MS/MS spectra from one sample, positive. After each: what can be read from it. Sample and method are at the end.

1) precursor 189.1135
90.0171 3
106.9044 10
107.0603 14 C6H7N2+ loss of C4H6N2
108.0554 6 C5H6N3+ loss of C5H7N
121.9658 7
144.9810 8
147.0662 5 C7H7N4+ loss of C3H6
147.9309 5
148.0867 50 C8H10N3+ loss of C2H3N
149.0234 17
149.0820 21 C7H9N4+ loss of C3H4
172.0866 11 C10H10N3+ loss of NH3
173.0817 6 C9H9N4+ loss of CH4
189.1133 100 C10H13N4+ precursor
Best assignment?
Composition C10H13N4+; not identified further. Confidence 0.93. Observed at 9.6 min.

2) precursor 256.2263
67.0544 28 C5H7+
69.0700 48 C5H9+
81.0699 56 C6H9+
83.0853 51 C6H11+
89.0596 67
95.0854 100 C7H11+
97.1011 54 C7H13+
109.1011 36 C8H13+
121.1012 34 C9H13+
130.1589 29
133.0859 39
203.1792 51 C15H23+ loss of 2 H2O + NH3
221.1898 33 C15H25O+ loss of H2O + NH3
239.1480 45
Identity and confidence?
Tentative composition C15H30NO2+. Confidence 0.77. Observed at 9.6 min.

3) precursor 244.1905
69.0699 8 C5H9+
81.0698 19 C6H9+
83.0854 16 C6H11+
95.0855 12 C7H11+
97.1011 15 C7H13+
107.0854 9 C8H11+
121.1011 11 C9H13+
163.1479 30 C12H19+ loss of CH7NO3
173.1322 6 C13H17+ loss of H9NO3
180.1744 23 C12H22N+ loss of CH2O2 + H2O
181.1587 18 C12H21O+ loss of CH5NO2
198.1850 7 C12H24NO+ loss of CH2O2
226.1799 100 C13H24NO2+ loss of H2O
227.1832 7
What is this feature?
Likely formula C13H25NO3 ([M+H]+, ion C13H26NO3+). Confidence 0.96. Observed at 9.7 min.
Candidates for C13H25NO3 [M+H]+, with the chance of each: 0.21 13-amino-13-oxotridecanoic acid, NC(=O)CCCCCCCCCCCC(=O)O (in silico); 0.79 none of these

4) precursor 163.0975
54.0341 25 C3H4N+
81.0446 28 C4H5N2+ loss of C4H6N2
82.0524 33
95.0602 5 C5H7N2+ loss of C3H4N2
105.0333 31
121.0637 5
121.0762 3 C7H9N2+ loss of CH2N2
122.0711 61 C6H8N3+ loss of C2H3N
123.0551 2
123.0790 40 C6H9N3+•
131.0487 2
136.0867 16 C7H10N3+ loss of HCN
140.0816 19
163.0974 100 C8H11N4+ precursor
Best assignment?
Composition C8H11N4+; not identified further. Confidence 1.00. Observed at 9.7 min.

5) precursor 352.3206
57.0701 21 C4H9+
67.0542 35 C5H7+
69.0700 23 C5H9+
71.0855 15 C5H11+
81.0698 67 C6H9+
83.0854 24 C6H11+
95.0854 76 C7H11+
97.1012 24 C7H13+
109.1010 52 C8H13+
123.1167 31 C9H15+
135.0804 23 C9H11O+
312.3252 100
335.2937 98 C22H39O2+ loss of NH3
352.3240 25 C22H42NO2+ precursor
What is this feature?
Composition C22H42NO2+; not identified further. Confidence 0.98. Observed at 9.7 min.

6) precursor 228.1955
67.0542 25 C5H7+
81.0698 40 C6H9+
83.0854 48 C6H11+
95.0854 100 C7H11+
97.1010 33 C7H13+
109.1010 68 C8H13+
116.9515 19
119.9750 23
133.1009 22 C10H13+ loss of C3H13NO2
163.9646 41
175.1478 78 C13H19+ loss of 2 H2O + NH3
186.9807 41
193.1584 41 C13H21O+ loss of H2O + NH3
228.1959 20 C13H26NO2+ precursor
Best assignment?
Composition C13H26NO2+; not identified further. Confidence 1.00. Observed at 9.7 min.

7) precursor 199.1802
74.0963 44 C4H12N+
83.0853 5 C6H11+
85.0758 5 C4H9N2+
91.0541 28 C7H7+
100.0756 19 C5H10NO+ loss of C6H13N
102.0913 7 C5H12NO+ loss of C6H11N
117.9595 5
118.0397 5
136.0505 5
153.1132 8
158.1537 100 C9H20NO+ loss of C2H3N
159.0662 12
160.0741 8
199.1799 26 C11H23N2O+ precursor
Annotation?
Composition C11H23N2O+; not identified further. Confidence 0.99. Observed at 9.7 min.

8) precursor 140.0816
56.0496 3
57.0449 4 C2H5N2+ loss of C4H5NO
58.0289 18 C2H4NO+ loss of C4H6N2
71.0602 3
95.0603 4
97.0760 5 C5H9N2+ loss of HNCO
98.0711 100 C4H8N3+ loss of C2H2O
99.0552 31 C4H7N2O+ loss of C2H3N
116.9717 7
122.0711 55 C6H8N3+ loss of H2O
140.0816 100 C6H10N3O+ precursor
Identity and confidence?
Composition C6H10N3O+; not identified further. Confidence 0.99. Observed at 9.8 min.

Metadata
Source given for the study: built environment
Mass spectrometer: Q Exactive
Study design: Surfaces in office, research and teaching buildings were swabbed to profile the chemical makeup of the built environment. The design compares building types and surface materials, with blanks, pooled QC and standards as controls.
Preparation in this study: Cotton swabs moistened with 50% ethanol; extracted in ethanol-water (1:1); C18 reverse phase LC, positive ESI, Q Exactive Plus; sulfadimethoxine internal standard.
Extract: 50% ethanol
Setting: research building
Surface location: floor_lab
Material: linoleum surface swab
Method: C18 positive ESI Q Exactive Plus
Data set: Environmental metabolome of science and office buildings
Keywords: built environment
Accession: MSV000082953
